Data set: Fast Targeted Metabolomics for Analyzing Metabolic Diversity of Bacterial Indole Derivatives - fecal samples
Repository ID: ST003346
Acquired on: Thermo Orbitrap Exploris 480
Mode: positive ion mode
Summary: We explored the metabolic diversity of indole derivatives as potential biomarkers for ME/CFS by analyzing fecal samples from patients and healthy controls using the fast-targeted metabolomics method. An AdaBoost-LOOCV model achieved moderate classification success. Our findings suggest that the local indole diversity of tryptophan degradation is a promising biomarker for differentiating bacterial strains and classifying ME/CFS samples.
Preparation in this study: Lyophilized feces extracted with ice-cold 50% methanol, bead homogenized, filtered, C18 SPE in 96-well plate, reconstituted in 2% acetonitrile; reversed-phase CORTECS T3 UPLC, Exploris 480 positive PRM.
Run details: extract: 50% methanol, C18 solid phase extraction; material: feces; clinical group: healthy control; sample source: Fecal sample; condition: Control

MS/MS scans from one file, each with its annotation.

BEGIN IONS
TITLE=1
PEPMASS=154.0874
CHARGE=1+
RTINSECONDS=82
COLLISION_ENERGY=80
41.039 64 C3H5+
42.034 36 C2H4N+
43.018 62 C2H3O+
44.050 17 C2H6N+
53.039 30 C4H5+
55.018 25 C3H3O+ (C5H9NO lost)
55.054 80 C4H7+ (C4H5NO2 lost)
56.050 66 C3H6N+ (C5H6O2 lost)
57.034 22 C3H5O+ (C5H7NO lost)
58.065 17 C3H8N+ (C5H4O2 lost)
67.055 57 C5H7+ (C3H5NO2 lost)
68.050 31 C4H6N+ (C4H6O2 lost)
69.034 65 C4H5O+ (C4H7NO lost)
69.070 69 C5H9+ (C3H3NO2 lost)
70.065 100 C4H8N+ (C4H4O2 lost)
79.055 25 C6H7+ (C2H5NO2 lost)
80.050 56 C5H6N+ (C3H6O2 lost)
81.034 32 C5H5O+ (C3H7NO lost)
81.070 22 C6H9+ (C2H3NO2 lost)
82.065 39 C5H8N+ (C3H4O2 lost)
84.081 32 C5H10N+ (C3H2O2 lost)
86.060 73 C4H8NO+ (C4H4O lost)
91.054 30 C7H7+ (CH5NO2 lost)
93.058 34 C6H7N+•
94.065 69 C6H8N+ (C2H4O2 lost)
95.061 60
96.045 17 C5H6NO+ (C3H6O lost)
98.060 66 C5H8NO+ (C3H4O lost)
108.045 65 C6H6NO+ (C2H6O lost)
108.081 44 C7H10N+ (CH2O2 lost)
110.061 34 C6H8NO+ (C2H4O lost)
112.076 16 C6H10NO+ (C2H2O lost)
126.055 59 C6H8NO2+ (C2H4 lost)
126.092 20 C7H12NO+ (CO lost)
136.076 41 C8H10NO+ (H2O lost)
154.087 43 C8H12NO2+ precursor
END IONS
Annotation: Composition C8H12NO2+; not identified further.

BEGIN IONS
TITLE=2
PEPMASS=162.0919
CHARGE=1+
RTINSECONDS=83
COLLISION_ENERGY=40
44.050 2 C2H6N+
55.054 1 C4H7+
57.034 2 C3H5O+
58.065 1 C3H8N+
60.045 2 C2H6NO+
68.050 1 C4H6N+ (C6H6O lost)
79.054 2 C6H7+ (C4H5NO lost)
84.045 3 C4H6NO+ (C6H6 lost)
85.028 2
86.060 2 C4H8NO+ (C6H4 lost)
88.040 2
91.055 3 C7H7+ (C3H5NO lost)
92.058 2
97.029 2
98.060 3 C5H8NO+ (C5H4 lost)
102.055 1
105.070 2 C8H9+ (C2H3NO lost)
106.065 4 C7H8N+ (C3H4O lost)
106.074 6
116.053 4
116.071 6
116.107 1
117.070 2 C9H9+ (CH3NO lost)
119.086 1 C9H11+ (HNCO lost)
120.012 2
120.081 18 C8H10N+ (C2H2O lost)
120.089 3
126.092 2
134.060 9 C8H8NO+ (C2H4 lost)
134.082 3
134.097 10 C9H12N+ (CO lost)
134.105 3
144.066 3
144.102 1
147.068 2 C9H9NO+•
162.092 100 C10H12NO+ precursor
END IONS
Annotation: Composition C10H12NO+; not identified further.

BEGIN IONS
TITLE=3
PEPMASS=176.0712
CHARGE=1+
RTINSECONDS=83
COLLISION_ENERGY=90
42.034 34 C2H4N+
43.018 42 C2H3O+
44.050 70 C2H6N+
51.023 19 C4H3+
53.039 28 C4H5+
55.018 30 C3H3O+
55.054 83 C4H7+
56.050 83 C3H6N+
57.034 41 C3H5O+
58.065 19
65.039 33 C5H5+
67.055 35 C5H7+
69.034 20 C4H5O+
70.065 47
79.055 44 C6H7+ (C4H3NO2 lost)
80.050 32 C5H6N+ (C5H4O2 lost)
91.055 100 C7H7+ (C3H3NO2 lost)
92.058 42
94.065 26 C6H8N+ (C4H2O2 lost)
96.045 22 C5H6NO+ (C5H4O lost)
103.055 54 C8H7+ (C2H3NO2 lost)
104.050 28 C7H6N+ (C3H4O2 lost)
105.045 26
105.058 19 C7H7N+•
105.070 28 C8H9+ (C2HNO2 lost)
106.066 20 C7H8N+ (C3H2O2 lost)
117.058 19 C8H7N+•
118.065 60 C8H8N+ (C2H2O2 lost)
120.045 26 C7H6NO+ (C3H4O lost)
120.081 49 C8H10N+ (C2O2 lost)
130.066 78 C9H8N+ (CH2O2 lost)
132.081 49 C9H10N+ (CO2 lost)
133.053 34 C8H7NO+•
133.089 27
134.061 19 C8H8NO+ (C2H2O lost)
146.060 19 C9H8NO+ (CH2O lost)
END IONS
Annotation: Composition C10H10NO2+; not identified further.

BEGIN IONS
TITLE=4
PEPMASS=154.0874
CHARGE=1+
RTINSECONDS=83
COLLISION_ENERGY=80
41.039 36 C3H5+
42.034 24 C2H4N+
43.018 41 C2H3O+
44.050 18 C2H6N+
53.039 35 C4H5+
55.018 26 C3H3O+ (C5H9NO lost)
55.054 76 C4H7+ (C4H5NO2 lost)
56.050 100 C3H6N+ (C5H6O2 lost)
57.034 17 C3H5O+ (C5H7NO lost)
65.039 19 C5H5+ (C3H7NO2 lost)
67.054 60 C5H7+ (C3H5NO2 lost)
68.050 16 C4H6N+ (C4H6O2 lost)
69.034 38 C4H5O+ (C4H7NO lost)
69.058 18
69.070 48 C5H9+ (C3H3NO2 lost)
70.065 64 C4H8N+ (C4H4O2 lost)
80.050 47 C5H6N+ (C3H6O2 lost)
81.034 22 C5H5O+ (C3H7NO lost)
81.070 19 C6H9+ (C2H3NO2 lost)
82.065 32 C5H8N+ (C3H4O2 lost)
84.045 21 C4H6NO+ (C4H6O lost)
84.081 44 C5H10N+ (C3H2O2 lost)
86.060 32 C4H8NO+ (C4H4O lost)
91.054 28 C7H7+ (CH5NO2 lost)
93.058 21 C6H7N+•
94.065 53 C6H8N+ (C2H4O2 lost)
95.049 13 C6H7O+ (C2H5NO lost)
95.061 49
96.045 30 C5H6NO+ (C3H6O lost)
98.060 21 C5H8NO+ (C3H4O lost)
108.045 34 C6H6NO+ (C2H6O lost)
108.081 34 C7H10N+ (CH2O2 lost)
110.060 23 C6H8NO+ (C2H4O lost)
126.055 53 C6H8NO2+ (C2H4 lost)
136.076 27 C8H10NO+ (H2O lost)
154.087 21 C8H12NO2+ precursor
END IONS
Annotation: Composition C8H12NO2+; not identified further.

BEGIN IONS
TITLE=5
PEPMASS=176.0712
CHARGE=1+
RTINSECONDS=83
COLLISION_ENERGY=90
42.034 43 C2H4N+
43.018 38 C2H3O+
44.050 84 C2H6N+
53.039 31 C4H5+
55.018 36 C3H3O+
55.054 84 C4H7+
56.050 97 C3H6N+
57.034 73 C3H5O+
58.065 30
65.039 45 C5H5+
67.054 32 C5H7+
68.050 29 C4H6N+
70.065 59
77.039 25 C6H5+ (C4H5NO2 lost)
79.055 44 C6H7+ (C4H3NO2 lost)
80.050 38 C5H6N+ (C5H4O2 lost)
81.034 34 C5H5O+ (C5H5NO lost)
82.065 30
91.054 100 C7H7+ (C3H3NO2 lost)
92.058 28
93.070 25 C7H9+ (C3HNO2 lost)
94.065 29 C6H8N+ (C4H2O2 lost)
95.049 24 C6H7O+ (C4H3NO lost)
96.045 26 C5H6NO+ (C5H4O lost)
103.055 79 C8H7+ (C2H3NO2 lost)
105.045 24
105.070 45 C8H9+ (C2HNO2 lost)
106.066 39 C7H8N+ (C3H2O2 lost)
118.066 64 C8H8N+ (C2H2O2 lost)
120.081 68 C8H10N+ (C2O2 lost)
130.066 43 C9H8N+ (CH2O2 lost)
132.081 54 C9H10N+ (CO2 lost)
133.053 51 C8H7NO+•
134.097 26
146.061 27 C9H8NO+ (CH2O lost)
146.097 23
END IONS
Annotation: Composition C10H10NO2+; not identified further.

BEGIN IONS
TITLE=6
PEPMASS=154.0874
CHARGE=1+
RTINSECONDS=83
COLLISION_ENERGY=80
41.039 42 C3H5+
42.034 41 C2H4N+
43.018 63 C2H3O+
44.050 27 C2H6N+
53.039 30 C4H5+
55.018 44 C3H3O+ (C5H9NO lost)
55.054 76 C4H7+ (C4H5NO2 lost)
56.050 97 C3H6N+ (C5H6O2 lost)
57.034 24 C3H5O+ (C5H7NO lost)
58.065 30 C3H8N+ (C5H4O2 lost)
65.039 34 C5H5+ (C3H7NO2 lost)
67.054 77 C5H7+ (C3H5NO2 lost)
68.050 46 C4H6N+ (C4H6O2 lost)
69.034 38 C4H5O+ (C4H7NO lost)
69.070 37 C5H9+ (C3H3NO2 lost)
70.065 100 C4H8N+ (C4H4O2 lost)
79.055 35 C6H7+ (C2H5NO2 lost)
80.050 71 C5H6N+ (C3H6O2 lost)
81.034 25 C5H5O+ (C3H7NO lost)
81.058 25
81.070 45 C6H9+ (C2H3NO2 lost)
82.065 74 C5H8N+ (C3H4O2 lost)
84.081 76 C5H10N+ (C3H2O2 lost)
86.060 22 C4H8NO+ (C4H4O lost)
91.055 35 C7H7+ (CH5NO2 lost)
94.065 66 C6H8N+ (C2H4O2 lost)
95.061 90
96.045 23 C5H6NO+ (C3H6O lost)
98.060 44 C5H8NO+ (C3H4O lost)
108.045 49 C6H6NO+ (C2H6O lost)
108.081 59 C7H10N+ (CH2O2 lost)
110.060 50 C6H8NO+ (C2H4O lost)
112.076 36 C6H10NO+ (C2H2O lost)
126.056 61 C6H8NO2+ (C2H4 lost)
136.076 39 C8H10NO+ (H2O lost)
154.087 52 C8H12NO2+ precursor
END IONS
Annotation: Composition C8H12NO2+; not identified further.

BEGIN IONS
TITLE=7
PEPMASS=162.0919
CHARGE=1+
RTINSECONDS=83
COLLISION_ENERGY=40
55.054 2 C4H7+
57.034 1 C3H5O+
58.065 1 C3H8N+
70.065 1 C4H8N+ (C6H4O lost)
74.060 1 C3H8NO+ (C7H4 lost)
79.055 1 C6H7+ (C4H5NO lost)
84.045 3 C4H6NO+ (C6H6 lost)
86.060 2 C4H8NO+ (C6H4 lost)
88.040 3
91.054 1 C7H7+ (C3H5NO lost)
95.049 1 C6H7O+ (C4H5N lost)
98.060 3 C5H8NO+ (C5H4 lost)
102.055 2
105.070 3 C8H9+ (C2H3NO lost)
106.065 3 C7H8N+ (C3H4O lost)
106.073 3
114.055 1
116.053 4
116.058 1
116.071 4
116.107 2
117.070 1 C9H9+ (CH3NO lost)
118.065 1 C8H8N+ (C2H4O lost)
119.073 1
120.081 17 C8H10N+ (C2H2O lost)
120.089 3
134.061 6 C8H8NO+ (C2H4 lost)
134.081 2
134.097 12 C9H12N+ (CO lost)
134.105 3
144.066 4
144.082 1 C10H10N+ (H2O lost)
144.090 1
144.102 1
147.069 1
162.092 100 C10H12NO+ precursor
END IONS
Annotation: Composition C10H12NO+; not identified further.

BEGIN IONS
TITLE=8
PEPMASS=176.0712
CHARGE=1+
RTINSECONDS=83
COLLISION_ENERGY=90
42.034 43 C2H4N+
43.018 45 C2H3O+
44.050 71 C2H6N+
55.018 34 C3H3O+
55.054 100 C4H7+
56.050 74 C3H6N+
57.034 46 C3H5O+
58.065 30
65.039 55 C5H5+
67.054 48 C5H7+
70.065 42
75.027 24
77.039 31 C6H5+ (C4H5NO2 lost)
79.054 55 C6H7+ (C4H3NO2 lost)
80.050 26 C5H6N+ (C5H4O2 lost)
82.065 28
91.054 82 C7H7+ (C3H3NO2 lost)
92.058 39
93.070 24 C7H9+ (C3HNO2 lost)
94.065 71 C6H8N+ (C4H2O2 lost)
95.049 34 C6H7O+ (C4H3NO lost)
103.054 51 C8H7+ (C2H3NO2 lost)
105.070 36 C8H9+ (C2HNO2 lost)
106.065 32 C7H8N+ (C3H2O2 lost)
107.073 26 C7H9N+•
117.058 25 C8H7N+•
118.065 65 C8H8N+ (C2H2O2 lost)
119.073 27 C8H9N+•
120.081 53 C8H10N+ (C2O2 lost)
130.065 54 C9H8N+ (CH2O2 lost)
132.081 47 C9H10N+ (CO2 lost)
133.053 36 C8H7NO+•
133.089 28
134.097 25
146.097 24
148.113 25
END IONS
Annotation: Composition C10H10NO2+; not identified further.

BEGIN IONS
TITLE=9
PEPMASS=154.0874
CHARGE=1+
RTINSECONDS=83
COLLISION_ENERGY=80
41.039 15 C3H5+
42.034 18 C2H4N+
43.018 26 C2H3O+
53.039 14 C4H5+
55.018 13 C3H3O+ (C5H9NO lost)
55.054 53 C4H7+ (C4H5NO2 lost)
56.050 23 C3H6N+ (C5H6O2 lost)
65.039 10 C5H5+ (C3H7NO2 lost)
67.054 41 C5H7+ (C3H5NO2 lost)
68.013 25 C3H2NO+ (C5H10O lost)
68.050 12 C4H6N+ (C4H6O2 lost)
69.034 13 C4H5O+ (C4H7NO lost)
69.070 15 C5H9+ (C3H3NO2 lost)
70.065 29 C4H8N+ (C4H4O2 lost)
79.055 11 C6H7+ (C2H5NO2 lost)
80.050 28 C5H6N+ (C3H6O2 lost)
81.034 23 C5H5O+ (C3H7NO lost)
81.070 14 C6H9+ (C2H3NO2 lost)
82.065 23 C5H8N+ (C3H4O2 lost)
84.045 13 C4H6NO+ (C4H6O lost)
84.081 28 C5H10N+ (C3H2O2 lost)
91.055 16 C7H7+ (CH5NO2 lost)
93.058 12 C6H7N+•
94.066 29 C6H8N+ (C2H4O2 lost)
95.061 38
96.045 13 C5H6NO+ (C3H6O lost)
98.060 10 C5H8NO+ (C3H4O lost)
108.045 100 C6H6NO+ (C2H6O lost)
108.081 23 C7H10N+ (CH2O2 lost)
110.060 29 C6H8NO+ (C2H4O lost)
112.076 12 C6H10NO+ (C2H2O lost)
126.055 28 C6H8NO2+ (C2H4 lost)
126.092 12 C7H12NO+ (CO lost)
136.040 38
136.076 14 C8H10NO+ (H2O lost)
154.087 14 C8H12NO2+ precursor
END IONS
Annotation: Composition C8H12NO2+; not identified further.

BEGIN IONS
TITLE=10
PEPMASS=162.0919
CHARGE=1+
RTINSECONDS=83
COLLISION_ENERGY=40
42.034 1 C2H4N+
44.050 2 C2H6N+
56.050 1 C3H6N+
60.045 1 C2H6NO+
68.050 1 C4H6N+ (C6H6O lost)
72.081 1
74.060 1 C3H8NO+ (C7H4 lost)
84.045 5 C4H6NO+ (C6H6 lost)
88.039 2
91.054 2 C7H7+ (C3H5NO lost)
92.058 1
98.060 3 C5H8NO+ (C5H4 lost)
102.055 2
105.070 3 C8H9+ (C2H3NO lost)
106.066 2 C7H8N+ (C3H4O lost)
106.073 2
116.053 3
116.071 5
116.107 1
117.055 1
117.070 2 C9H9+ (CH3NO lost)
119.086 2 C9H11+ (HNCO lost)
120.081 16 C8H10N+ (C2H2O lost)
120.089 3
126.092 1
134.060 4 C8H8NO+ (C2H4 lost)
134.068 1
134.081 3
134.097 12 C9H12N+ (CO lost)
134.105 3
144.045 1
144.066 4
144.081 2 C10H10N+ (H2O lost)
144.102 1
147.068 2 C9H9NO+•
162.092 100 C10H12NO+ precursor
END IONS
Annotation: Composition C10H12NO+; not identified further.

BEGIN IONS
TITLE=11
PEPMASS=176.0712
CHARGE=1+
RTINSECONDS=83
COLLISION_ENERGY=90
42.034 38 C2H4N+
43.018 59 C2H3O+
44.050 55 C2H6N+
55.018 39 C3H3O+
55.054 88 C4H7+
56.050 84 C3H6N+
57.034 48 C3H5O+
58.065 26
65.039 76 C5H5+
67.054 40 C5H7+
68.050 30 C4H6N+
69.034 24 C4H5O+
70.065 50
77.039 30 C6H5+ (C4H5NO2 lost)
79.055 44 C6H7+ (C4H3NO2 lost)
80.050 28 C5H6N+ (C5H4O2 lost)
84.081 25
91.054 100 C7H7+ (C3H3NO2 lost)
92.050 33 C6H6N+ (C4H4O2 lost)
92.058 36
94.065 65 C6H8N+ (C4H2O2 lost)
95.049 25 C6H7O+ (C4H3NO lost)
103.054 46 C8H7+ (C2H3NO2 lost)
105.070 32 C8H9+ (C2HNO2 lost)
106.066 44 C7H8N+ (C3H2O2 lost)
107.073 35 C7H9N+•
118.065 73 C8H8N+ (C2H2O2 lost)
119.073 24 C8H9N+•
120.081 55 C8H10N+ (C2O2 lost)
130.066 50 C9H8N+ (CH2O2 lost)
132.081 73 C9H10N+ (CO2 lost)
133.053 33 C8H7NO+•
133.089 37
134.061 24 C8H8NO+ (C2H2O lost)
138.056 24 C7H8NO2+ (C3H2 lost)
148.113 45
END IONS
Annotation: Composition C10H10NO2+; not identified further.

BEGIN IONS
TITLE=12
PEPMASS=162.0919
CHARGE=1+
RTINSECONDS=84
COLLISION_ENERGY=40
43.018 1 C2H3O+
44.050 2 C2H6N+
55.054 1 C4H7+
56.050 1 C3H6N+
58.065 1 C3H8N+
68.050 1 C4H6N+ (C6H6O lost)
70.065 2 C4H8N+ (C6H4O lost)
75.027 1
84.045 5 C4H6NO+ (C6H6 lost)
88.040 3
91.054 1 C7H7+ (C3H5NO lost)
98.060 2 C5H8NO+ (C5H4 lost)
99.045 1
102.055 1
105.070 2 C8H9+ (C2H3NO lost)
106.066 3 C7H8N+ (C3H4O lost)
106.073 4
107.086 1 C8H11+ (C2HNO lost)
114.055 1
116.053 2
116.071 5
116.107 1
117.055 1
120.012 1
120.045 1 C7H6NO+ (C3H6 lost)
120.081 16 C8H10N+ (C2H2O lost)
120.089 2
126.092 1
134.060 5 C8H8NO+ (C2H4 lost)
134.081 3
134.097 12 C9H12N+ (CO lost)
134.105 2
144.066 5
144.081 2 C10H10N+ (H2O lost)
145.065 1 C10H9O+ (NH3 lost)
162.092 100 C10H12NO+ precursor
END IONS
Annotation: Composition C10H12NO+; not identified further.

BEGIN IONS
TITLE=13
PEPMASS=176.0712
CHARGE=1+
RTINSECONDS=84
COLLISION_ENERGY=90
41.039 22 C3H5+
42.034 29 C2H4N+
43.018 64 C2H3O+
44.050 48 C2H6N+
53.039 21 C4H5+
55.018 26 C3H3O+
55.054 82 C4H7+
56.050 53 C3H6N+
57.034 47 C3H5O+
65.039 37 C5H5+
67.055 26 C5H7+
68.050 30 C4H6N+
70.065 52
77.039 20 C6H5+ (C4H5NO2 lost)
79.054 34 C6H7+ (C4H3NO2 lost)
80.050 24 C5H6N+ (C5H4O2 lost)
91.054 100 C7H7+ (C3H3NO2 lost)
92.058 26
94.065 44 C6H8N+ (C4H2O2 lost)
95.050 35 C6H7O+ (C4H3NO lost)
103.055 48 C8H7+ (C2H3NO2 lost)
105.070 28 C8H9+ (C2HNO2 lost)
106.065 42 C7H8N+ (C3H2O2 lost)
106.074 19
107.074 21 C7H9N+•
117.058 19 C8H7N+•
118.066 60 C8H8N+ (C2H2O2 lost)
119.073 23 C8H9N+•
120.081 42 C8H10N+ (C2O2 lost)
130.066 68 C9H8N+ (CH2O2 lost)
132.081 48 C9H10N+ (CO2 lost)
133.052 18 C8H7NO+•
133.089 20
134.061 22 C8H8NO+ (C2H2O lost)
146.061 23 C9H8NO+ (CH2O lost)
148.113 22
END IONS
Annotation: Composition C10H10NO2+; not identified further.

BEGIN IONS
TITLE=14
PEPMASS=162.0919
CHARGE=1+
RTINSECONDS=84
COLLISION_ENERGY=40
44.050 2 C2H6N+
55.054 1 C4H7+
56.050 1 C3H6N+
57.034 2 C3H5O+
58.065 1 C3H8N+
60.045 3 C2H6NO+
61.011 1
72.045 1 C3H6NO+ (C7H6 lost)
79.055 1 C6H7+ (C4H5NO lost)
84.045 8 C4H6NO+ (C6H6 lost)
88.040 2
91.054 3 C7H7+ (C3H5NO lost)
98.060 2 C5H8NO+ (C5H4 lost)
102.055 2
102.092 1
105.070 2 C8H9+ (C2H3NO lost)
106.066 2 C7H8N+ (C3H4O lost)
106.073 3
116.053 3
116.071 3
116.107 2
120.012 1
120.081 16 C8H10N+ (C2H2O lost)
121.844 1
126.092 1
134.061 4 C8H8NO+ (C2H4 lost)
134.081 2
134.097 12 C9H12N+ (CO lost)
144.066 3
144.081 9 C10H10N+ (H2O lost)
145.032 1
145.066 1 C10H9O+ (NH3 lost)
147.069 2 C9H9NO+•
153.983 1
154.179 1
162.092 100 C10H12NO+ precursor
END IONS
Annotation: Composition C10H12NO+; not identified further.

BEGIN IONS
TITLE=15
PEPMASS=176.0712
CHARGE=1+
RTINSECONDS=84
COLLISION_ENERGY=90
41.039 8 C3H5+
42.034 21 C2H4N+
43.018 33 C2H3O+
44.050 38 C2H6N+
53.039 8 C4H5+
55.018 14 C3H3O+
55.054 33 C4H7+
56.050 34 C3H6N+
57.034 25 C3H5O+
58.065 8
65.039 17 C5H5+
67.055 12 C5H7+
68.050 8 C4H6N+
70.065 16
77.039 9 C6H5+ (C4H5NO2 lost)
79.055 19 C6H7+ (C4H3NO2 lost)
80.050 16 C5H6N+ (C5H4O2 lost)
82.065 11
84.045 10 C4H6NO+ (C6H4O lost)
91.054 27 C7H7+ (C3H3NO2 lost)
92.058 14
94.066 18 C6H8N+ (C4H2O2 lost)
95.049 18 C6H7O+ (C4H3NO lost)
103.055 38 C8H7+ (C2H3NO2 lost)
104.050 10 C7H6N+ (C3H4O2 lost)
105.045 13
106.065 31 C7H8N+ (C3H2O2 lost)
117.058 10
118.065 27 C8H8N+ (C2H2O2 lost)
119.073 11 C8H9N+•
120.081 13 C8H10N+ (C2O2 lost)
130.065 100 C9H8N+ (CH2O2 lost)
132.081 14 C9H10N+ (CO2 lost)
133.053 11 C8H7NO+•
133.089 11
134.097 13
END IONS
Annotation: C10H10NO2+; most likely C10H9NO2 as [M+H]+. No structure assigned.

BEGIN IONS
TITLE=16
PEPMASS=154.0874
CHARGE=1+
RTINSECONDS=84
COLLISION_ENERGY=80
41.039 27 C3H5+
42.034 14 C2H4N+
43.018 38 C2H3O+
53.039 25 C4H5+
55.018 26 C3H3O+ (C5H9NO lost)
55.054 53 C4H7+ (C4H5NO2 lost)
56.050 24 C3H6N+ (C5H6O2 lost)
65.039 14 C5H5+ (C3H7NO2 lost)
67.029 26
67.055 41 C5H7+ (C3H5NO2 lost)
68.013 16 C3H2NO+ (C5H10O lost)
68.050 23 C4H6N+ (C4H6O2 lost)
69.034 69 C4H5O+ (C4H7NO lost)
69.070 16 C5H9+ (C3H3NO2 lost)
70.065 69 C4H8N+ (C4H4O2 lost)
79.054 15 C6H7+ (C2H5NO2 lost)
80.050 45 C5H6N+ (C3H6O2 lost)
81.034 24 C5H5O+ (C3H7NO lost)
82.065 27 C5H8N+ (C3H4O2 lost)
84.045 15 C4H6NO+ (C4H6O lost)
84.081 23 C5H10N+ (C3H2O2 lost)
93.058 18 C6H7N+•
94.065 52 C6H8N+ (C2H4O2 lost)
95.061 55
96.045 20 C5H6NO+ (C3H6O lost)
98.060 43 C5H8NO+ (C3H4O lost)
108.045 100 C6H6NO+ (C2H6O lost)
108.081 44 C7H10N+ (CH2O2 lost)
110.060 28 C6H8NO+ (C2H4O lost)
112.076 27 C6H10NO+ (C2H2O lost)
126.055 29 C6H8NO2+ (C2H4 lost)
126.092 13 C7H12NO+ (CO lost)
136.040 43
136.076 29 C8H10NO+ (H2O lost)
139.063 15 C7H9NO2+•
154.087 25 C8H12NO2+ precursor
END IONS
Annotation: Composition C8H12NO2+; not identified further.

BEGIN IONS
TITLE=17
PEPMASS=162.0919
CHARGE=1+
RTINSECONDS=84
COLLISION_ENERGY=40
43.018 1 C2H3O+
44.050 2 C2H6N+
55.054 1 C4H7+
56.050 3 C3H6N+
61.011 2
69.034 1
70.065 1 C4H8N+ (C6H4O lost)
84.045 5 C4H6NO+ (C6H6 lost)
88.039 3
91.055 3 C7H7+ (C3H5NO lost)
92.058 1
93.070 1
97.028 1
98.060 3 C5H8NO+ (C5H4 lost)
99.044 1
102.055 2
105.070 2 C8H9+ (C2H3NO lost)
106.065 3 C7H8N+ (C3H4O lost)
106.074 3
116.053 3
116.071 3
116.107 1
117.055 1
117.070 2 C9H9+ (CH3NO lost)
118.065 1 C8H8N+ (C2H4O lost)
120.081 14 C8H10N+ (C2H2O lost)
120.089 2
134.060 5 C8H8NO+ (C2H4 lost)
134.081 3
134.097 12 C9H12N+ (CO lost)
134.104 2
143.073 1
144.081 27 C10H10N+ (H2O lost)
144.102 1
147.068 2
162.092 100 C10H12NO+ precursor
END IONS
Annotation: Composition C10H12NO+; not identified further.

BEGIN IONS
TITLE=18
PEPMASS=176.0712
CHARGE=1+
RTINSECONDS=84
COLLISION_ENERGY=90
42.034 8 C2H4N+
43.018 25 C2H3O+
44.050 14 C2H6N+
53.039 7 C4H5+
55.018 5 C3H3O+
55.054 20 C4H7+
56.050 18 C3H6N+
57.034 13 C3H5O+
58.065 8
65.039 6 C5H5+
67.054 9 C5H7+
68.050 7 C4H6N+
70.065 12
77.039 7 C6H5+ (C4H5NO2 lost)
79.055 11 C6H7+ (C4H3NO2 lost)
80.050 5 C5H6N+ (C5H4O2 lost)
84.045 6 C4H6NO+ (C6H4O lost)
91.054 15 C7H7+ (C3H3NO2 lost)
92.058 13
94.065 7 C6H8N+ (C4H2O2 lost)
95.050 8 C6H7O+ (C4H3NO lost)
96.045 7 C5H6NO+ (C5H4O lost)
98.060 6
103.055 32 C8H7+ (C2H3NO2 lost)
104.050 6 C7H6N+ (C3H4O2 lost)
105.045 7
105.070 7 C8H9+ (C2HNO2 lost)
106.066 17 C7H8N+ (C3H2O2 lost)
106.074 5
118.065 8 C8H8N+ (C2H2O2 lost)
119.073 5
120.081 10 C8H10N+ (C2O2 lost)
130.066 100 C9H8N+ (CH2O2 lost)
132.081 12 C9H10N+ (CO2 lost)
133.053 7
148.077 7 C9H10NO+ (CO lost)
END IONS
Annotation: C10H10NO2+; most likely C10H9NO2 as [M+H]+. No structure assigned.
